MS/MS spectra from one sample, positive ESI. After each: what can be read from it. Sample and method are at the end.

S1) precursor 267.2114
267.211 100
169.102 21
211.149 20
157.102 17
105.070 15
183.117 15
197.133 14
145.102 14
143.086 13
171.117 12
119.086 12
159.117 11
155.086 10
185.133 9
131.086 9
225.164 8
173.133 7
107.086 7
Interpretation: The ion is C20H27+. (p = 1.00). RT = 794 s.
Peak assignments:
- 105.070 C8H9+
- 107.086 C8H11+
- 119.086 C9H11+
- 143.086 C11H11+
- 155.086 C12H11+
- 211.149 C16H19+
- 225.164 C17H21+
- 267.211 precursor

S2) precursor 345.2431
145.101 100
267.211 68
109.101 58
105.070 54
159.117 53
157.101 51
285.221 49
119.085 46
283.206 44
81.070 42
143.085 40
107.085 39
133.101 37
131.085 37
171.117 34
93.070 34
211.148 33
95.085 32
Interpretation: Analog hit: [12-hydroxy-6-(hydroxymethyl)-10-methyl-2-(4-methylpent-3-enyl)dodeca-2,6,10-trienyl] acetate | CC(=O)OCC(=CCCC(=CCCC(C)=CCO)CO)CCC=C(C)C | [M+H-H2O]+ | delta -2.0157 | -H2. Ion formula C22H33O3+. The formula is firmer than the structure. RT = 800 s.
Peak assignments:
- 81.070 C6H9+
- 93.070 C7H9+
- 95.085 C7H11+
- 105.070 C8H9+
- 107.085 C8H11+
- 109.101 C8H13+
- 119.085 C9H11+
- 143.085 C11H11+
- 211.148 C16H19+
- 267.211 C20H27+
- 285.221 C20H29O+

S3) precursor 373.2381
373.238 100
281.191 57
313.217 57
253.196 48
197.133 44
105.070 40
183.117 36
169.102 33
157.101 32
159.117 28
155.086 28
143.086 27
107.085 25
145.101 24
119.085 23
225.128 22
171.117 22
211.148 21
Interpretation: The ion is C23H33O4+. (p = 1.00). RT = 797 s.
Peak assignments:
- 105.070 C8H9+
- 107.085 C8H11+
- 119.085 C9H11+
- 143.086 C11H11+
- 155.086 C12H11+
- 197.133 C15H17+
- 211.148 C16H19+
- 225.128 C16H17O+
- 281.191 C20H25O+
- 313.217 C21H29O2+
- 373.238 precursor

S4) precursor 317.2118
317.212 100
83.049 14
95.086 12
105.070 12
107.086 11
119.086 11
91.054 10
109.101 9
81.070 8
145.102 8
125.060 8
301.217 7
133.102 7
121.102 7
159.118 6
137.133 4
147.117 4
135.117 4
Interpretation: The ion is C20H29O3+. (p = 0.93). RT = 796 s.
Peak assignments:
- 81.070 C6H9+
- 83.049 C5H7O+
- 91.054 C7H7+
- 95.086 C7H11+
- 105.070 C8H9+
- 107.086 C8H11+
- 109.101 C8H13+
- 119.086 C9H11+
- 125.060 C7H9O2+
- 135.117 C10H15+
- 137.133 C10H17+
- 317.212 precursor

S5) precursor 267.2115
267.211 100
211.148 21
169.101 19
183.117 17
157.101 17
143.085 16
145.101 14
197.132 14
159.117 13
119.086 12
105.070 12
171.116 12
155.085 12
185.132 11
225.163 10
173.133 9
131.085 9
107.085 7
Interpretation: The ion is C20H27+. (p = 1.00). RT = 779 s.
Peak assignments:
- 105.070 C8H9+
- 107.085 C8H11+
- 119.086 C9H11+
- 143.085 C11H11+
- 155.085 C12H11+
- 173.133 C13H17+
- 197.132 C15H17+
- 211.148 C16H19+
- 225.163 C17H21+
- 267.211 precursor

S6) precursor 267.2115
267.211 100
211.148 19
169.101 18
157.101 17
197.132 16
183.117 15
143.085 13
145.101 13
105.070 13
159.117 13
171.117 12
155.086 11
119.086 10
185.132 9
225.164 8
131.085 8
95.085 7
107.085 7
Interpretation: The ion is C20H27+. (p = 1.00). RT = 780 s.
Peak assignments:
- 95.085 C7H11+
- 105.070 C8H9+
- 107.085 C8H11+
- 119.086 C9H11+
- 143.085 C11H11+
- 155.086 C12H11+
- 197.132 C15H17+
- 211.148 C16H19+
- 225.164 C17H21+
- 267.211 precursor

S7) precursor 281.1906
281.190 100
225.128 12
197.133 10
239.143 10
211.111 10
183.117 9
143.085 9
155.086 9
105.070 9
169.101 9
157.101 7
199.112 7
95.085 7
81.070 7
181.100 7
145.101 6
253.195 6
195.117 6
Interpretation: The ion is C20H25O+. (p = 1.00). RT = 777 s.
Peak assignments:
- 81.070 C6H9+
- 95.085 C7H11+
- 105.070 C8H9+
- 143.085 C11H11+
- 155.086 C12H11+
- 181.100 C14H13+
- 195.117 C15H15+
- 197.133 C15H17+
- 199.112 C14H15O+
- 211.111 C15H15O+
- 225.128 C16H17O+
- 239.143 C17H19O+
- 253.195 C19H25+
- 281.190 precursor

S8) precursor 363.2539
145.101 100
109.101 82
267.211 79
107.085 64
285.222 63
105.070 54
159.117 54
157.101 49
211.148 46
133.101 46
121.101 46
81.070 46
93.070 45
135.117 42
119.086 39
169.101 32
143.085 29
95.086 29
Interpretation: The ion is C22H35O4+. (p = 1.00). RT = 787 s.
Peak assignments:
- 81.070 C6H9+
- 93.070 C7H9+
- 95.086 C7H11+
- 105.070 C8H9+
- 107.085 C8H11+
- 109.101 C8H13+
- 119.086 C9H11+
- 135.117 C10H15+
- 143.085 C11H11+
- 267.211 C20H27+
- 285.222 C20H29O+

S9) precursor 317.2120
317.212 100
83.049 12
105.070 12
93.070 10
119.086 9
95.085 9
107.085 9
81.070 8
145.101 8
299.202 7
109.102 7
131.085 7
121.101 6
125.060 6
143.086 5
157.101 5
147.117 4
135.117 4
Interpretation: The ion is C20H29O3+. (p = 1.00). RT = 794 s.
Peak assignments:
- 81.070 C6H9+
- 83.049 C5H7O+
- 93.070 C7H9+
- 95.085 C7H11+
- 105.070 C8H9+
- 107.085 C8H11+
- 109.102 C8H13+
- 119.086 C9H11+
- 125.060 C7H9O2+
- 135.117 C10H15+
- 143.086 C11H11+
- 317.212 precursor

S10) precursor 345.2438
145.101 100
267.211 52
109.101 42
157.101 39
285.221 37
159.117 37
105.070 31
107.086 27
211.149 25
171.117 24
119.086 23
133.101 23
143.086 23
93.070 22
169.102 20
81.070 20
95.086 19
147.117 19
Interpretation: Level 3: related to the [M+H]+ ion of Pregnenolone acetate, CC(=O)OC1CCC2(C)C(=CCC3C2CCC2(C)C(C(C)=O)CCC32)C1, with -CH2 (-14.0157 Da). That gives C22H32O3 ([M+H]+). The formula is firmer than the structure. RT = 783 s.
Peak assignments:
- 81.070 C6H9+
- 93.070 C7H9+
- 95.086 C7H11+
- 105.070 C8H9+
- 107.086 C8H11+
- 109.101 C8H13+
- 119.086 C9H11+
- 143.086 C11H11+
- 211.149 C16H19+
- 267.211 C20H27+
- 285.221 C20H29O+

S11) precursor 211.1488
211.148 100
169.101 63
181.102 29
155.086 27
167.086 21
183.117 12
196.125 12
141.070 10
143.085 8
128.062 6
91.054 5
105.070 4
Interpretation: The ion is C16H19+. (p = 0.97). RT = 787 s.
Peak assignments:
- 91.054 C7H7+
- 105.070 C8H9+
- 141.070 C11H9+
- 143.085 C11H11+
- 155.086 C12H11+
- 167.086 C13H11+
- 211.148 precursor

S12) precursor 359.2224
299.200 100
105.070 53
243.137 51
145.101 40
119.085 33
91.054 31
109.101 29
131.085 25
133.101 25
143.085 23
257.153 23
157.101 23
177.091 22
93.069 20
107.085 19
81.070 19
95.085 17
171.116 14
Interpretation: The ion is C22H31O4+. (p = 1.00). RT = 776 s.
Peak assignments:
- 81.070 C6H9+
- 91.054 C7H7+
- 93.069 C7H9+
- 95.085 C7H11+
- 105.070 C8H9+
- 107.085 C8H11+
- 109.101 C8H13+
- 119.085 C9H11+
- 143.085 C11H11+
- 177.091 C11H13O2+
- 243.137 C16H19O2+
- 257.153 C17H21O2+
- 299.200 C20H27O2+

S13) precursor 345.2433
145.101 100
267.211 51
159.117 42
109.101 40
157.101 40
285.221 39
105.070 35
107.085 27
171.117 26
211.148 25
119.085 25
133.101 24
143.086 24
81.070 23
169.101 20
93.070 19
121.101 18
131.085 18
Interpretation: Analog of Pregnenolone acetate (CC(=O)OC1CCC2(C)C(=CCC3C2CCC2(C)C(C(C)=O)CCC32)C1); mass difference -14.0157, -CH2. Ion C22H33O3+, neutral C22H32O3. Likely change: one CH2 fewer (demethylated form or lower homolog). Treat the relationship as a lead only. RT = 782 s.
Peak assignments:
- 81.070 C6H9+
- 93.070 C7H9+
- 105.070 C8H9+
- 107.085 C8H11+
- 109.101 C8H13+
- 119.085 C9H11+
- 143.086 C11H11+
- 211.148 C16H19+
- 267.211 C20H27+
- 285.221 C20H29O+

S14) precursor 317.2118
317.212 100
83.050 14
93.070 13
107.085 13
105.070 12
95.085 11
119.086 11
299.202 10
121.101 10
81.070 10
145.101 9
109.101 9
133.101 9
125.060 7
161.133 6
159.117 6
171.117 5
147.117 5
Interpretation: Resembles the [M+H-H2O]+ spectrum of 7-hydroxy-10-(hydroxymethyl)-4,8,11,15-tetramethylbicyclo[11.2.0]pentadeca-4,8,14-trien-6-one (CC1=CC(=O)C(O)C(C)=CC(CO)C(C)CC2C=C(C)C2CC1, m/z 301.2162); the precursor differs by +O. That gives C20H29O3+. Treat the relationship as a lead only. RT = 793 s.
Peak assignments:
- 81.070 C6H9+
- 83.050 C5H7O+
- 93.070 C7H9+
- 95.085 C7H11+
- 105.070 C8H9+
- 107.085 C8H11+
- 109.101 C8H13+
- 119.086 C9H11+
- 161.133 C12H17+
- 317.212 precursor

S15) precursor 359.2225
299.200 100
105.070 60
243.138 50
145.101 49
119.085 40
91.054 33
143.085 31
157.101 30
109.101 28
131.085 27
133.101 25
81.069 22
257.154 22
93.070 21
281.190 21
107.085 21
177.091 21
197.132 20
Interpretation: The ion is C22H31O4+. (p = 1.00). RT = 799 s.
Peak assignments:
- 81.069 C6H9+
- 91.054 C7H7+
- 93.070 C7H9+
- 105.070 C8H9+
- 107.085 C8H11+
- 109.101 C8H13+
- 119.085 C9H11+
- 143.085 C11H11+
- 177.091 C11H13O2+
- 197.132 C15H17+
- 243.138 C16H19O2+
- 257.154 C17H21O2+
- 281.190 C20H25O+
- 299.200 C20H27O2+

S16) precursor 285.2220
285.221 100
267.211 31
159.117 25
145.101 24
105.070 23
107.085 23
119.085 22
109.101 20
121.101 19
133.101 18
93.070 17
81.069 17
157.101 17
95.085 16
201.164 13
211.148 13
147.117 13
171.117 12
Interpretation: The ion is C20H29O+. (p = 1.00). RT = 780 s.
Peak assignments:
- 81.069 C6H9+
- 93.070 C7H9+
- 95.085 C7H11+
- 105.070 C8H9+
- 107.085 C8H11+
- 109.101 C8H13+
- 119.085 C9H11+
- 201.164 C15H21+
- 211.148 C16H19+
- 267.211 C20H27+
- 285.221 precursor

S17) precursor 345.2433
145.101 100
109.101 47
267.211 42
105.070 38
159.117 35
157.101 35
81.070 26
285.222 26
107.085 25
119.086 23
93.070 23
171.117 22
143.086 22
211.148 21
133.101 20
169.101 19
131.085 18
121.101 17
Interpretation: The ion is C22H33O3+. (p = 1.00). RT = 784 s.
Peak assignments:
- 81.070 C6H9+
- 93.070 C7H9+
- 105.070 C8H9+
- 107.085 C8H11+
- 109.101 C8H13+
- 119.086 C9H11+
- 143.086 C11H11+
- 211.148 C16H19+
- 267.211 C20H27+
- 285.222 C20H29O+

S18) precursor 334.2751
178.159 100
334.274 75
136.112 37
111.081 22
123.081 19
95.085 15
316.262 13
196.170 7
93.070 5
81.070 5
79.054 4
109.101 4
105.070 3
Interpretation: The ion is C21H36NO2+. (p = 0.99). RT = 782 s.
Peak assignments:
- 81.070 C6H9+
- 93.070 C7H9+
- 95.085 C7H11+
- 111.081 C7H11O+
- 123.081 C8H11O+
- 136.112 C9H14N+
- 178.159 C12H20N+
- 316.262 C21H34NO+
- 334.274 precursor

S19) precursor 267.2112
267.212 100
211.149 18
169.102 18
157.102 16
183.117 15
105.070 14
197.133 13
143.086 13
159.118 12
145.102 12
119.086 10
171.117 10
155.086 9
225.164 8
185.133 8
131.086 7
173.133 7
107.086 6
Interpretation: The ion is C20H27+. (p = 1.00). RT = 793 s.
Peak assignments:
- 105.070 C8H9+
- 107.086 C8H11+
- 119.086 C9H11+
- 143.086 C11H11+
- 155.086 C12H11+
- 173.133 C13H17+
- 197.133 C15H17+
- 211.149 C16H19+
- 225.164 C17H21+
- 267.212 precursor

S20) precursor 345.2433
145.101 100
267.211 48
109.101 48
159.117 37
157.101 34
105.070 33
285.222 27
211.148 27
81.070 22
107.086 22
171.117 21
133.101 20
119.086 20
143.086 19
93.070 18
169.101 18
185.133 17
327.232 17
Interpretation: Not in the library, but it fragments like Pregnenolone acetate (CC(=O)OC1CCC2(C)C(=CCC3C2CCC2(C)C(C(C)=O)CCC32)C1) offset by -14.0157 = -CH2. Likely C22H32O3, observed as [M+H]+. Suggests one CH2 fewer (demethylated form or lower homolog). The link is tentative. RT = 787 s.
Peak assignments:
- 81.070 C6H9+
- 93.070 C7H9+
- 105.070 C8H9+
- 107.086 C8H11+
- 109.101 C8H13+
- 119.086 C9H11+
- 143.086 C11H11+
- 211.148 C16H19+
- 267.211 C20H27+
- 285.222 C20H29O+

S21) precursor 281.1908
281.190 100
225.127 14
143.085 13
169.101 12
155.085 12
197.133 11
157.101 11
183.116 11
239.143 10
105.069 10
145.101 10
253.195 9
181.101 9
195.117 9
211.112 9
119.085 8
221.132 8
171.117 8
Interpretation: The ion is C20H25O+. (p = 0.94). RT = 776 s.
Peak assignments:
- 105.069 C8H9+
- 119.085 C9H11+
- 143.085 C11H11+
- 155.085 C12H11+
- 181.101 C14H13+
- 195.117 C15H15+
- 197.133 C15H17+
- 221.132 C17H17+
- 225.127 C16H17O+
- 239.143 C17H19O+
- 253.195 C19H25+
- 281.190 precursor

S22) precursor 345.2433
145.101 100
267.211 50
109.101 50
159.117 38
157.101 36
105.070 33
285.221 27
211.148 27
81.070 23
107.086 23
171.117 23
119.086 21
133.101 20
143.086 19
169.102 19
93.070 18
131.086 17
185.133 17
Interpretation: The ion is C22H33O3+. (p = 1.00). RT = 788 s.
Peak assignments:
- 81.070 C6H9+
- 93.070 C7H9+
- 105.070 C8H9+
- 107.086 C8H11+
- 109.101 C8H13+
- 119.086 C9H11+
- 143.086 C11H11+
- 211.148 C16H19+
- 267.211 C20H27+
- 285.221 C20H29O+

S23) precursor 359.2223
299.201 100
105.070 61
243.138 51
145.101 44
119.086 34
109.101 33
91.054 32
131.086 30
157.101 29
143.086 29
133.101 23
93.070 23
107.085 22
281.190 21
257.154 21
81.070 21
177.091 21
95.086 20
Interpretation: The ion is C22H31O4+. (p = 1.00). RT = 798 s.
Peak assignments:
- 81.070 C6H9+
- 91.054 C7H7+
- 93.070 C7H9+
- 95.086 C7H11+
- 105.070 C8H9+
- 107.085 C8H11+
- 109.101 C8H13+
- 119.086 C9H11+
- 143.086 C11H11+
- 177.091 C11H13O2+
- 243.138 C16H19O2+
- 257.154 C17H21O2+
- 281.190 C20H25O+
- 299.201 C20H27O2+

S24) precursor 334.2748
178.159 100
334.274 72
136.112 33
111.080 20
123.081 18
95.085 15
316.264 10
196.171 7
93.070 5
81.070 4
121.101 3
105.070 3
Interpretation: The ion is C21H36NO2+. (p = 0.99). RT = 784 s.
Peak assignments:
- 81.070 C6H9+
- 93.070 C7H9+
- 95.085 C7H11+
- 111.080 C7H11O+
- 123.081 C8H11O+
- 136.112 C9H14N+
- 178.159 C12H20N+
- 316.264 C21H34NO+
- 334.274 precursor

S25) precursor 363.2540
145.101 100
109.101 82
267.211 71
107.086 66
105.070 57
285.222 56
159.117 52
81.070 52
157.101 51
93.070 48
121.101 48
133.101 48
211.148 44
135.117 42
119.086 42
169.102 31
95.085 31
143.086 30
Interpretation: The ion is C22H35O4+. (p = 1.00). RT = 786 s.
Peak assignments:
- 81.070 C6H9+
- 93.070 C7H9+
- 95.085 C7H11+
- 105.070 C8H9+
- 107.086 C8H11+
- 109.101 C8H13+
- 119.086 C9H11+
- 135.117 C10H15+
- 143.086 C11H11+
- 267.211 C20H27+
- 285.222 C20H29O+

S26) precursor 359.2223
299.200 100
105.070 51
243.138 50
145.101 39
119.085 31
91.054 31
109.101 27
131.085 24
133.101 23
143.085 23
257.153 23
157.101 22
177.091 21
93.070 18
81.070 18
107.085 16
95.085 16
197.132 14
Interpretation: The ion is C22H31O4+. (p = 1.00). RT = 774 s.
Peak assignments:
- 81.070 C6H9+
- 91.054 C7H7+
- 93.070 C7H9+
- 95.085 C7H11+
- 105.070 C8H9+
- 107.085 C8H11+
- 109.101 C8H13+
- 119.085 C9H11+
- 143.085 C11H11+
- 177.091 C11H13O2+
- 197.132 C15H17+
- 243.138 C16H19O2+
- 257.153 C17H21O2+
- 299.200 C20H27O2+

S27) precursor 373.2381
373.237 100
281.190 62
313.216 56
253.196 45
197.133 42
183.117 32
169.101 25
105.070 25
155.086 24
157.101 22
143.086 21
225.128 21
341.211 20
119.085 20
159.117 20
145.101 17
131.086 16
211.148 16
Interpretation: The ion is C23H33O4+. (p = 1.00). RT = 798 s.
Peak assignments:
- 105.070 C8H9+
- 119.085 C9H11+
- 143.086 C11H11+
- 155.086 C12H11+
- 197.133 C15H17+
- 211.148 C16H19+
- 225.128 C16H17O+
- 253.196 C19H25+
- 281.190 C20H25O+
- 313.216 C21H29O2+
- 341.211 C22H29O3+
- 373.237 precursor

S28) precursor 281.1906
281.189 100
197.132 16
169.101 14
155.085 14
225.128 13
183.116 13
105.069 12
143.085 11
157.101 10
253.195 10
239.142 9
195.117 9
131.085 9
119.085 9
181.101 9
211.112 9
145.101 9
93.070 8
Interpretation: The ion is C20H25O+. (p = 0.94). RT = 775 s.
Peak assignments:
- 93.070 C7H9+
- 105.069 C8H9+
- 119.085 C9H11+
- 143.085 C11H11+
- 155.085 C12H11+
- 181.101 C14H13+
- 195.117 C15H15+
- 197.132 C15H17+
- 211.112 C15H15O+
- 225.128 C16H17O+
- 239.142 C17H19O+
- 253.195 C19H25+
- 281.189 precursor

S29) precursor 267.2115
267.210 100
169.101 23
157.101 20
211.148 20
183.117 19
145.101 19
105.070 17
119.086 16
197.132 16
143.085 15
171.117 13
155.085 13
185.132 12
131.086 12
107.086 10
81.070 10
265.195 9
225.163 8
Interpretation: The ion is C20H27+. (p = 1.00). RT = 778 s.
Peak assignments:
- 81.070 C6H9+
- 105.070 C8H9+
- 107.086 C8H11+
- 119.086 C9H11+
- 143.085 C11H11+
- 155.085 C12H11+
- 197.132 C15H17+
- 211.148 C16H19+
- 225.163 C17H21+
- 267.210 precursor

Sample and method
Source: Dictyota menstrualis
Mass spectrometer: impact II
Preparation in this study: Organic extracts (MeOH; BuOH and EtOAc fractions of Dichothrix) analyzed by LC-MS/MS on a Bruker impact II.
Data set: Sea Urchin Feeding studies
Tags: cyanobacteria, algae, sea urchin, molassamide, dictyol B
